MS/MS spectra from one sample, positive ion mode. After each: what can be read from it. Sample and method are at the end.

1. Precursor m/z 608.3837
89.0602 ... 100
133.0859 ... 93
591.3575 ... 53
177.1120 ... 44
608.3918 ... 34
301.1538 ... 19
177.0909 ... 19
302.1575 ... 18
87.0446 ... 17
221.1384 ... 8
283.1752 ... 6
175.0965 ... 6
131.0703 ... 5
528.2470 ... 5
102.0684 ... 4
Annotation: Tentative: HO-PEG13-OH (C26H54O14, [M+NH4]+), C(COCCO)OCCOCCOCCOCCOCCOCCOCCOCCOCCOCCOCCO, or a close isomer. Retention time: 292 s.
Peak formulas, by exact mass: 87.0446 C4H7O2+; 89.0602 C4H9O2+; 177.1120 C8H17O4+; 221.1384 C10H21O5+; 608.3918 C26H58NO14+ precursor

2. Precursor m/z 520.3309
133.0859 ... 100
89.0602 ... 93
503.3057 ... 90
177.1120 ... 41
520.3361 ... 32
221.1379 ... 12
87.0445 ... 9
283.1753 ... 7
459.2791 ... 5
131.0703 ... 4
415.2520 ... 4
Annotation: C22H46O12, [M+NH4]+: undecaethylene glycol or an isomer (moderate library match). OCCOCCOCCOCCOCCOCCOCCOCCOCCOCCOCCO. Retention time: 294 s.
Peak formulas, by exact mass: 87.0445 C4H7O2+; 89.0602 C4H9O2+; 131.0703 C6H11O3+; 177.1120 C8H17O4+; 221.1379 C10H21O5+; 503.3057 C22H47O12+ loss of NH3; 520.3361 C22H50NO12+ precursor

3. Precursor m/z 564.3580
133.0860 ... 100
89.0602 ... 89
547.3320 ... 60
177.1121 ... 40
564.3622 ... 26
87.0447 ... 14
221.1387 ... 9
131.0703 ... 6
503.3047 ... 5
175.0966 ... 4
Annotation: Tentative: dodecaethylene glycol (C24H50O13, [M+NH4]+), OCCOCCOCCOCCOCCOCCOCCOCCOCCOCCOCCOCCO, or a close isomer. Retention time: 299 s.
Peak formulas, by exact mass: 87.0447 C4H7O2+; 89.0602 C4H9O2+; 131.0703 C6H11O3+; 175.0966 C8H15O4+; 177.1121 C8H17O4+; 221.1387 C10H21O5+; 503.3047 C22H47O12+ loss of C2H7NO; 547.3320 C24H51O13+ loss of NH3; 564.3622 C24H54NO13+ precursor

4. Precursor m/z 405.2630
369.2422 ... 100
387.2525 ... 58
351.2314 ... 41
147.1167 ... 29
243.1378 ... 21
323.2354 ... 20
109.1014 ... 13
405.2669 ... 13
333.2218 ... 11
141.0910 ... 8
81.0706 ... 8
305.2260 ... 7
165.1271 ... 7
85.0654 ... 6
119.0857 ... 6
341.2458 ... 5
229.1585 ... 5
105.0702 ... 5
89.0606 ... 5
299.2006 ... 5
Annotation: Formula C24H36O5, ion [M+H]+. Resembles 3a-7,12-diketo-cholanic-acid (CC(CCC(=O)O)C1CCC2C3C(=O)CC4CC(O)CCC4(C)C3CC(=O)C12C) but not peak for peak; possibly an isomer. Retention time: 301 s.
Peak formulas, by exact mass: 105.0702 C8H9+; 109.1014 C8H13+; 119.0857 C9H11+; 147.1167 C11H15+; 229.1585 C16H21O+; 243.1378 C16H19O2+; 305.2260 C23H29+; 333.2218 C24H29O+ loss of H8O4; 351.2314 C24H31O2+ loss of 3 H2O; 369.2422 C24H33O3+ loss of 2 H2O; 387.2525 C24H35O4+ loss of H2O; 405.2669 C24H37O5+ precursor

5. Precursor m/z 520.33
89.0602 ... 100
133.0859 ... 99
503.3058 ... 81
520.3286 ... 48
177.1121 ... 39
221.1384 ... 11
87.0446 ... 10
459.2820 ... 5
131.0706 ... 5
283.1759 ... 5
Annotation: C22H46O12, [M+NH4]+: undecaethylene glycol or an isomer (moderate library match). OCCOCCOCCOCCOCCOCCOCCOCCOCCOCCOCCO. Retention time: 301 s.
Peak formulas, by exact mass: 87.0446 C4H7O2+; 89.0602 C4H9O2+; 131.0706 C6H11O3+; 177.1121 C8H17O4+; 221.1384 C10H21O5+; 503.3058 C22H47O12+ loss of NH3; 520.3286 C22H50NO12+ precursor

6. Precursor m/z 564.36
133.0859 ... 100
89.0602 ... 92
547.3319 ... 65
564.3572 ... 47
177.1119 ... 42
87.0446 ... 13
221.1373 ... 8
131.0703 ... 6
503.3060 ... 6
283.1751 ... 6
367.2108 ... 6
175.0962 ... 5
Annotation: C24H50O13, [M+NH4]+: dodecaethylene glycol or an isomer (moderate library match). C(COCCOCCOCCOCCOCCOCCOCCO)OCCOCCOCCOCCO. Retention time: 306 s.
Peak formulas, by exact mass: 87.0446 C4H7O2+; 89.0602 C4H9O2+; 131.0703 C6H11O3+; 175.0962 C8H15O4+; 177.1119 C8H17O4+; 221.1373 C10H21O5+; 503.3060 C22H47O12+ loss of C2H7NO; 547.3319 C24H51O13+ loss of NH3; 564.3572 C24H54NO13+ precursor

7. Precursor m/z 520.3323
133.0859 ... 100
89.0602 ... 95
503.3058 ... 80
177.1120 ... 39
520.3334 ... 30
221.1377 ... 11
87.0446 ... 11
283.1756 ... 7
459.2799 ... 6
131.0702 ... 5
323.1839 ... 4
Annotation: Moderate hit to undecaethylene glycol, O(CCOCCOCCO)CCOCCOCCOCCOCCOCCOCCOCCO; C22H46O12 as [M+NH4]+. The formula is firmer than the structure. Retention time: 308 s.
Peak formulas, by exact mass: 87.0446 C4H7O2+; 89.0602 C4H9O2+; 131.0702 C6H11O3+; 177.1120 C8H17O4+; 221.1377 C10H21O5+; 503.3058 C22H47O12+ loss of NH3; 520.3334 C22H50NO12+ precursor

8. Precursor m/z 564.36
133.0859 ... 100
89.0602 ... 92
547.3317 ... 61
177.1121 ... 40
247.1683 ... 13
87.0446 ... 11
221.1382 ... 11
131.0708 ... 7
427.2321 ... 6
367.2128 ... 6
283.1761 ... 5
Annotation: Formula C24H50O13, ion [M+NH4]+. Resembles dodecaethylene glycol (OCCOCCOCCOCCOCCOCCOCCOCCOCCOCCOCCOCCO) but not peak for peak; possibly an isomer. Retention time: 324 s.
Peak formulas, by exact mass: 87.0446 C4H7O2+; 89.0602 C4H9O2+; 131.0708 C6H11O3+; 177.1121 C8H17O4+; 221.1382 C10H21O5+; 547.3317 C24H51O13+ loss of NH3

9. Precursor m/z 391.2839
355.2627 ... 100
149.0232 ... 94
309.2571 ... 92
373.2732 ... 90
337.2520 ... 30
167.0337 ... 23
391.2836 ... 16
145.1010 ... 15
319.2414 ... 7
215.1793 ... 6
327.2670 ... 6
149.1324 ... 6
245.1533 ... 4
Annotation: 12-Ketolithocholic acid, C24H38O4, [M+H]+, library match (level 2). SMILES CC(CCC(=O)O)C1CCC2C3CCC4CC(O)CCC4(C)C3CC(=O)C12C. Retention time: 345 s.
Peak formulas, by exact mass: 145.1010 C11H13+; 149.0232 C8H5O3+; 149.1324 C11H17+; 167.0337 C8H7O4+; 215.1793 C16H23+; 245.1533 C16H21O2+; 309.2571 C23H33+ loss of CH6O4; 319.2414 C24H31+ loss of H8O4; 327.2670 C23H35O+ loss of CH2O2 + H2O; 337.2520 C24H33O+ loss of 3 H2O; 355.2627 C24H35O2+ loss of 2 H2O; 373.2732 C24H37O3+ loss of H2O; 391.2836 C24H39O4+ precursor

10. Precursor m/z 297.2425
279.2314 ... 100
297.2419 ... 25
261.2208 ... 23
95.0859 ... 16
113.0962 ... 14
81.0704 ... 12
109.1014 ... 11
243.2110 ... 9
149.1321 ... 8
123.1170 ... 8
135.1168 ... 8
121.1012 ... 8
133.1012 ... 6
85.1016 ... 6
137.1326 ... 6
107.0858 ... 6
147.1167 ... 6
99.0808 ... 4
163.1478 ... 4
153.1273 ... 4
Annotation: [M+H]+ of FA 18:2;O, C18H32O3; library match, given at the level the spectrum supports. Retention time: 360 s.
Peak formulas, by exact mass: 81.0704 C6H9+; 85.1016 C6H13+; 95.0859 C7H11+; 99.0808 C6H11O+; 107.0858 C8H11+; 109.1014 C8H13+; 113.0962 C7H13O+; 121.1012 C9H13+; 123.1170 C9H15+; 135.1168 C10H15+; 137.1326 C10H17+; 147.1167 C11H15+; 149.1321 C11H17+; 153.1273 C10H17O+; 163.1478 C12H19+; 243.2110 C18H27+ loss of 3 H2O; 261.2208 C18H29O+ loss of 2 H2O; 279.2314 C18H31O2+ loss of H2O; 297.2419 C18H33O3+ precursor

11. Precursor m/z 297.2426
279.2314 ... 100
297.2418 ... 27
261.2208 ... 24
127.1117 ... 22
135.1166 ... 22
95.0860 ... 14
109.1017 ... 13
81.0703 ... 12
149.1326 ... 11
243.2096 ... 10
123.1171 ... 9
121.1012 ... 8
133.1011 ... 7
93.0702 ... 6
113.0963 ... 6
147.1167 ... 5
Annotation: C18H32O3, [M+H]+: FA 18:2;O or an isomer (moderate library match). Retention time: 366 s.
Peak formulas, by exact mass: 81.0703 C6H9+; 93.0702 C7H9+; 95.0860 C7H11+; 109.1017 C8H13+; 113.0963 C7H13O+; 121.1012 C9H13+; 123.1171 C9H15+; 135.1166 C10H15+; 147.1167 C11H15+; 149.1326 C11H17+; 243.2096 C18H27+ loss of 3 H2O; 261.2208 C18H29O+ loss of 2 H2O; 279.2314 C18H31O2+ loss of H2O; 297.2418 C18H33O3+ precursor

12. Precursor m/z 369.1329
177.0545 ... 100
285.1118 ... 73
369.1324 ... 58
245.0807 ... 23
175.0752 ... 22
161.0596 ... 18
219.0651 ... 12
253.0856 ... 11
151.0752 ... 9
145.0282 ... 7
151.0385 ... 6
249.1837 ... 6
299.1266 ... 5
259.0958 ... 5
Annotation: [M+H]+, C21H20O6, c1(C=CC(=O)CC(=O)C=Cc2ccc(O)c(OC)c2)ccc(O)c(OC)c1, curcumin [level 2] Ambiguous: COc1cc(C=CC(=O)C=C(O)C=Cc2ccc(O)c(OC)c2)ccc1O fits too. Retention time: 368 s.
Peak formulas, by exact mass: 145.0282 C9H5O2+; 151.0385 C8H7O3+; 151.0752 C9H11O2+; 161.0596 C10H9O2+; 175.0752 C11H11O2+; 177.0545 C10H9O3+; 219.0651 C12H11O4+; 245.0807 C14H13O4+; 253.0856 C16H13O3+; 259.0958 C15H15O4+; 285.1118 C17H17O4+ loss of C4H4O2; 299.1266 C18H19O4+ loss of C3H2O2; 369.1324 C21H21O6+ precursor

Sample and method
Sample origin: Homo sapiens
Mass spectrometer: Q Exactive
Study design: Fecal samples from participants of a citizen-science gut microbiome project (American Gut and UK gut) were analysed by mass spectrometry.
Method: Q Exactive
Material: feces
Title: AMG SeedGrant
Accession: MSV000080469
